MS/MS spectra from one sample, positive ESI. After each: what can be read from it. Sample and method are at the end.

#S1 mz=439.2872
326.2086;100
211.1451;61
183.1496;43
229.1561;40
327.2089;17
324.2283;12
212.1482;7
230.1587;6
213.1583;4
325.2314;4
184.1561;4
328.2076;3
Likely formula C22H38N4O5 ([M+H]+, ion C22H39N4O5+). Class: Polypeptides. Confidence 0.99. Observed at 80 s.
Assigned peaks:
  m/z 327.2089 C20H27N2O2+
  m/z 324.2283 C17H30N3O3+
  m/z 213.1583 C11H21N2O2+
  m/z 211.1451 C11H19N2O2+
  m/z 183.1496 C10H19N2O+
Chance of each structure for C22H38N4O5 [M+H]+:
  CC(C)CC(N)C(=O)N1CCCC1C(=O)N1CCCC1C(=O)NC(CC(C)C)C(=O)O (9%)
  CCC(C)C(N)C(=O)N1CCCC1C(=O)N1CCCC1C(=O)NC(CC(C)C)C(=O)O (in silico) (7%)
  CCC(C)C(NC(=O)C1CCCN1C(=O)C1CCCN1C(=O)C(N)CC(C)C)C(=O)O (in silico) (4%)
  CCC(C)C(N)C(=O)N1CCCC1C(=O)N1CCCC1C(=O)NC(C(=O)O)C(C)CC (in silico) (4%)
  none of these (76%)

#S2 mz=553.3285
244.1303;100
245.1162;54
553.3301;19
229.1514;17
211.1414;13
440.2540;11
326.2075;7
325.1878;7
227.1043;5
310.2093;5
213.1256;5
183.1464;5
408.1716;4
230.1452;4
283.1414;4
Likely formula C26H44N6O7 ([M+H]+, ion C26H45N6O7+). Confidence 0.94. Observed at 43 s.
Assigned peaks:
  m/z 553.3301 C26H45N6O7+ precursor
  m/z 326.2075 C16H28N3O4+
  m/z 325.1878 C15H25N4O4+
  m/z 211.1414 C6H19N4O4+
Chance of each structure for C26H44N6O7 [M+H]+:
  CC(C)CC(N)C(=O)N1CCCC1C(=O)NC(C(=O)N1CCCC1C(=O)NC(CCC(N)=O)C(=O)O)C(C)C (30%)
  CCC(C)C(N)C(=O)N1CCCC1C(=O)NC(C(=O)N1CCCC1C(=O)NC(CCC(N)=O)C(=O)O)C(C)C (in silico) (5%)
  none of these (65%)

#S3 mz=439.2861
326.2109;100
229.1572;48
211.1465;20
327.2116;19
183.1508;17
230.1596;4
Likely formula C22H38N4O5 ([M+H]+, ion C22H39N4O5+). Class: Polypeptides. Confidence 0.99. Observed at 74 s.
Assigned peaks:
  m/z 183.1508 C10H19N2O+
Chance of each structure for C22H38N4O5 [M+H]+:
  CC(C)CC(N)C(=O)N1CCCC1C(=O)N1CCCC1C(=O)NC(CC(C)C)C(=O)O (9%)
  CCC(C)C(N)C(=O)N1CCCC1C(=O)N1CCCC1C(=O)NC(CC(C)C)C(=O)O (in silico) (7%)
  CCC(C)C(NC(=O)C1CCCN1C(=O)C1CCCN1C(=O)C(N)CC(C)C)C(=O)O (in silico) (4%)
  CCC(C)C(N)C(=O)N1CCCC1C(=O)N1CCCC1C(=O)NC(C(=O)O)C(C)CC (in silico) (4%)
  none of these (76%)

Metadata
Sample origin: Pseudomonas
Mass spectrometer: micrOTOF-Q II
Study design: A collection of 262 Pseudomonas isolates was cultured and extracted for LC-MS/MS to survey specialized metabolites. The runs are individual isolates without a defined comparison design.
Preparation in this study: Isolates cultured and extracted; LC-MS/MS on a Bruker micrOTOF-Q II.
Method: micrOTOF-Q II LC-MS/MS
Project: 262 Pseudomonas Collection
